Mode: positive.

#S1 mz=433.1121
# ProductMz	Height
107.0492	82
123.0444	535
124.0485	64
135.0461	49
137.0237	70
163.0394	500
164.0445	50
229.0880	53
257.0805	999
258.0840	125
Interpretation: The ion is C21H21O10+. Estimated probability 1.00. Elutes at 3.1 min.
Peak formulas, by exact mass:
107.0492 = C7H7O+
123.0444 = C7H7O2+
135.0461 = C8H7O2+
137.0237 = C7H5O3+
163.0394 = C9H7O3+
229.0880 = C14H13O3+
257.0805 = C15H13O4+

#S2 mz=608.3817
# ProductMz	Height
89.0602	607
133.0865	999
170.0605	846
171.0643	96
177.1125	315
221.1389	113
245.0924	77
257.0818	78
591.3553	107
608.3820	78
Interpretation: The ion is C26H58NO14+. Estimated probability 1.00. Elutes at 3.4 min.
Peak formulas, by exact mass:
89.0602 = C4H9O2+
133.0865 = C6H13O3+
170.0605 = C11H8NO+
177.1125 = C8H17O4+
221.1389 = C10H21O5+
257.0818 = C15H13O4+
591.3553 = C26H55O14+ loss of NH3
608.3820 = C26H58NO14+ (precursor)

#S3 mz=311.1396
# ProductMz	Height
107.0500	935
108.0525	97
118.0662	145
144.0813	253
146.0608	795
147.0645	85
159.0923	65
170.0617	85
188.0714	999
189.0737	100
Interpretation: [M+H]+ of C18H18N2O3; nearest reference O=C(O)C(Cc1c[nH]c2ccccc12)NCc1ccccc1O, or a close isomer. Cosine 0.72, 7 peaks. Elutes at 3.5 min.
Peak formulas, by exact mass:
107.0500 = C7H7O+
118.0662 = C8H8N+
144.0813 = C10H10N+
146.0608 = C9H8NO+
159.0923 = C10H11N2+
170.0617 = C11H8NO+
188.0714 = C11H10NO2+

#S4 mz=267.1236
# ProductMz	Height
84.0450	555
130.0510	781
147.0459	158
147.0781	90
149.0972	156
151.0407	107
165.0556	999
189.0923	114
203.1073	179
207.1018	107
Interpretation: The ion is C14H19O5+. Another ion of the same compound would help confirm this. Estimated probability 0.94. Elutes at 3.5 min.
Peak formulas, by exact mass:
147.0459 = C9H7O2+
149.0972 = C10H13O+
151.0407 = C8H7O3+
165.0556 = C9H9O3+
189.0923 = C12H13O2+ loss of C2H6O3
203.1073 = C13H15O2+ loss of CH2O2 + H2O
207.1018 = C12H15O3+ loss of C2H4O2

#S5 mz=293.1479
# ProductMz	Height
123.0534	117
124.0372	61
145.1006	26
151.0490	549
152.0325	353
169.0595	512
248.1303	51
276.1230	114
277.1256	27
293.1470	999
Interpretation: The ion is C13H22N2NaO4+. Class: Carboxylic acids and derivatives. Estimated probability 1.00. Elutes at 3.5 min.
Peak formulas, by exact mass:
123.0534 = C4H8N2NaO+
124.0372 = C4H7NNaO2+
151.0490 = C5H8N2NaO2+
152.0325 = C5H7NNaO3+
169.0595 = C5H10N2NaO3+
276.1230 = C13H19NNaO4+ loss of NH3
293.1470 = C13H22N2NaO4+ (precursor)

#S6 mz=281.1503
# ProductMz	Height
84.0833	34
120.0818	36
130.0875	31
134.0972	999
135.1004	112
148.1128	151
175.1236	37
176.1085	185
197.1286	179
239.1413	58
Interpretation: The ion is C14H21N2O4+. Class: Carboxylic acids and derivatives. Estimated probability 0.98. Elutes at 3.7 min.
Peak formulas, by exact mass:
134.0972 = C9H12N+
148.1128 = C10H14N+
176.1085 = C11H14NO+
197.1286 = C10H17N2O2+ loss of C4H4O2
239.1413 = C12H19N2O3+ loss of C2H2O
Candidates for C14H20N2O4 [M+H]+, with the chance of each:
CC(=O)NC(CCCCn1c(C)ccc1C=O)C(=O)O (in silico) (14%)
CC(=O)NC1C=CC(CCC(NC(C)=O)C(=O)O)C=C1 (9%)
CC(=O)NC(CCCCn1cccc1C(C)=O)C(=O)O (in silico) (4%)
something else (73%)

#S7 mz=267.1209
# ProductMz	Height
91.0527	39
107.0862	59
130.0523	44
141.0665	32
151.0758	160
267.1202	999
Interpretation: Not annotated. Elutes at 3.7 min.

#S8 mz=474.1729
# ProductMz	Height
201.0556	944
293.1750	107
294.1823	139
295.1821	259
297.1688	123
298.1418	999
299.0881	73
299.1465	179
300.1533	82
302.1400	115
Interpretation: The ion is C22H29NNaO9+. Class: Organooxygen compounds. Another ion of the same compound would help confirm this. Estimated probability 0.90. Elutes at 3.9 min.
Peak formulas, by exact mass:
298.1418 = C16H21NNaO3+
299.0881 = C15H16NaO5+

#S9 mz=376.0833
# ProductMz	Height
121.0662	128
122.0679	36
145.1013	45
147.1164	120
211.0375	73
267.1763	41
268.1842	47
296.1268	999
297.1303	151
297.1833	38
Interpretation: Ion C16H19NNaO6S+, likely [M+Na]+ of C16H19NO6S; structure open. Another ion of the same compound would help confirm this. Estimated probability 0.93. Elutes at 4.1 min.
Peak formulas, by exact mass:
121.0662 = C8H9O+
211.0375 = C11H8NaO3+
296.1268 = C16H19NNaO3+ loss of SO3

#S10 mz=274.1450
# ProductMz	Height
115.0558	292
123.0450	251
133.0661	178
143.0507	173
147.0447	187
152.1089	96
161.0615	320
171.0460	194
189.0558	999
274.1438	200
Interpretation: The ion is C16H20NO3+. Estimated probability 1.00. Elutes at 4.1 min.
Peak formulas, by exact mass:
115.0558 = C9H7+
123.0450 = C7H7O2+
133.0661 = C9H9O+
143.0507 = C10H7O+
147.0447 = C9H7O2+
152.1089 = C9H14NO+
161.0615 = C10H9O2+
171.0460 = C11H7O2+
189.0558 = C11H9O3+ loss of C5H11N
274.1438 = C16H20NO3+ (precursor)

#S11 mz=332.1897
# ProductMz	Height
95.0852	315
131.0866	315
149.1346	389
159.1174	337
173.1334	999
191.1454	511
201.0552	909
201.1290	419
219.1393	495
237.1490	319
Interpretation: The ion is C16H30NO4S+. Estimated probability 0.90. Elutes at 4.1 min.
Peak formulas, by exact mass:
95.0852 = C7H11+
131.0866 = C10H11+
149.1346 = C11H17+
159.1174 = C12H15+
173.1334 = C13H17+
201.1290 = C14H17O+
219.1393 = C14H19O2+
237.1490 = C14H21O3+ loss of C2H9NOS

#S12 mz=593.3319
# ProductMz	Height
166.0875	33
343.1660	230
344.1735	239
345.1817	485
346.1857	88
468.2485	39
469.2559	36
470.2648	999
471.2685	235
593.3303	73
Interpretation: Ion C33H45N4O6+, likely [M+H]+ of C33H44N4O6; structure open. Estimated probability 0.99. Elutes at 4.1 min.
Peak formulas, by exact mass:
470.2648 = C26H36N3O5+
593.3303 = C33H45N4O6+ (precursor)
Candidates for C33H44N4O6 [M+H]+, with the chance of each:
Urobilinogen, CCC1=C(C)C(Cc2[nH]c(Cc3[nH]c(CC4NC(=O)C(C)=C4CC)c(C)c3CCC(=O)O)c(CCC(=O)O)c2C)NC1=O (49%)
CCC1=C(C)C(Cc2[nH]c(Cc3[nH]c(CC4NC(=O)C(CC)=C4C)c(C)c3CCC(=O)O)c(CCC(=O)O)c2C)NC1=O (3%)
CCC=C(C)C(Cc1[nH]c(C=C2N=C(CC3NC(=O)C(C)=C3CC)C(C)=C2CCC(=O)O)c(CCC(=O)O)c1C)NC=O (3%)
something else (45%)

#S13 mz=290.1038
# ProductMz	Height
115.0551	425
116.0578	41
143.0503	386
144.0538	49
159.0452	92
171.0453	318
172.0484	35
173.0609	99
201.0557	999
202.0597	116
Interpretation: The ion is C15H16NO5+. Class: Carboxylic acids and derivatives. Estimated probability 0.97. Elutes at 4.2 min.
Peak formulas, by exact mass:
115.0551 = C9H7+
143.0503 = C10H7O+
159.0452 = C10H7O2+
171.0453 = C11H7O2+
173.0609 = C11H9O2+
201.0557 = C12H9O3+ loss of C3H7NO2

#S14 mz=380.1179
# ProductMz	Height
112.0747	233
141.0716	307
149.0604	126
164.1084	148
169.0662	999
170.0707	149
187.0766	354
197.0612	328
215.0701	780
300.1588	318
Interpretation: Ion C18H22NO6S+, likely [M+H]+ of C18H21NO6S; structure open. Estimated probability 0.92. Elutes at 4.5 min.
Peak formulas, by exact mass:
112.0747 = C6H10NO+
141.0716 = C11H9+
149.0604 = C9H9O2+
164.1084 = C10H14NO+
169.0662 = C12H9O+
187.0766 = C12H11O2+
197.0612 = C13H9O2+
215.0701 = C13H11O3+
300.1588 = C18H22NO3+ loss of SO3

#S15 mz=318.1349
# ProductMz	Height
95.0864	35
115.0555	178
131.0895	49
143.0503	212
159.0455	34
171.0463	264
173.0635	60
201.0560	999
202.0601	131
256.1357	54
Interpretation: The ion is C17H20NO5+. Estimated probability 1.00. Elutes at 4.5 min.
Peak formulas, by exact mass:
115.0555 = C9H7+
143.0503 = C10H7O+
171.0463 = C11H7O2+
201.0560 = C12H9O3+
256.1357 = C16H18NO2+ loss of CH2O3

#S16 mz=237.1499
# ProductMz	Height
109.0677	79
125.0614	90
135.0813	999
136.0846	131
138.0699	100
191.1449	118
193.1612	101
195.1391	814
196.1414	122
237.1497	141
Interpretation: The ion is C14H21O3+. Estimated probability 1.00. Elutes at 4.6 min.
Peak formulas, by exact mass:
125.0614 = C7H9O2+
135.0813 = C9H11O+
191.1449 = C13H19O+ loss of CH2O2
193.1612 = C13H21O+ loss of CO2
195.1391 = C12H19O2+ loss of C2H2O
237.1497 = C14H21O3+ (precursor)

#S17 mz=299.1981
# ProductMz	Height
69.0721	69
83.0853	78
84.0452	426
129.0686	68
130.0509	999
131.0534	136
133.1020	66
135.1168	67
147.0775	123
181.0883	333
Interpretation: Ion C15H27N2O4+, likely [M+H]+ of C15H26N2O4; structure open. Class: Carboxylic acids and derivatives. Estimated probability 0.91. Elutes at 4.7 min.
Peak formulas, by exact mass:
69.0721 = C5H9+
83.0853 = C6H11+
84.0452 = C4H6NO+
130.0509 = C5H8NO3+
133.1020 = C10H13+
135.1168 = C10H15+
147.0775 = C5H11N2O3+
181.0883 = C10H13O3+

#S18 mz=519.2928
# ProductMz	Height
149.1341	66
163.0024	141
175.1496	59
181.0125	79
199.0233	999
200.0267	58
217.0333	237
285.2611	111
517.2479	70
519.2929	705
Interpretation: The ion is C27H44NaO8+. Estimated probability 1.00. Elutes at 5.1 min.
Peak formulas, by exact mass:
149.1341 = C11H17+
175.1496 = C13H19+
285.2611 = C21H33+
519.2929 = C27H44NaO8+ (precursor)

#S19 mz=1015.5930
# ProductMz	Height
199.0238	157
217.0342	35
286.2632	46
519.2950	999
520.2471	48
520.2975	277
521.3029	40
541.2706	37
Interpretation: The ion is C54H88NaO16+. Class: Steroids and steroid derivatives. Estimated probability 0.97. Elutes at 5.2 min.

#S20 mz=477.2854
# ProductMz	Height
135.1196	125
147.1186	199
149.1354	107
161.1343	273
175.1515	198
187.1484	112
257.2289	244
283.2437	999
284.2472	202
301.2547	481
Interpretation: Best ion formula, uncertain: C27H41O7+. Class: Steroids and steroid derivatives. Estimated probability 0.72. Elutes at 5.2 min.
Peak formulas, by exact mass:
147.1186 = C11H15+
161.1343 = C12H17+
187.1484 = C14H19+
257.2289 = C19H29+
283.2437 = C21H31+
301.2547 = C21H33O+

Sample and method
Sample origin: Homo sapiens
MS platform: maXis
Material: urine
Clinical group: pregnant
Method: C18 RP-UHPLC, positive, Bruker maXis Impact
Treatment: before probiotic supplement
Project: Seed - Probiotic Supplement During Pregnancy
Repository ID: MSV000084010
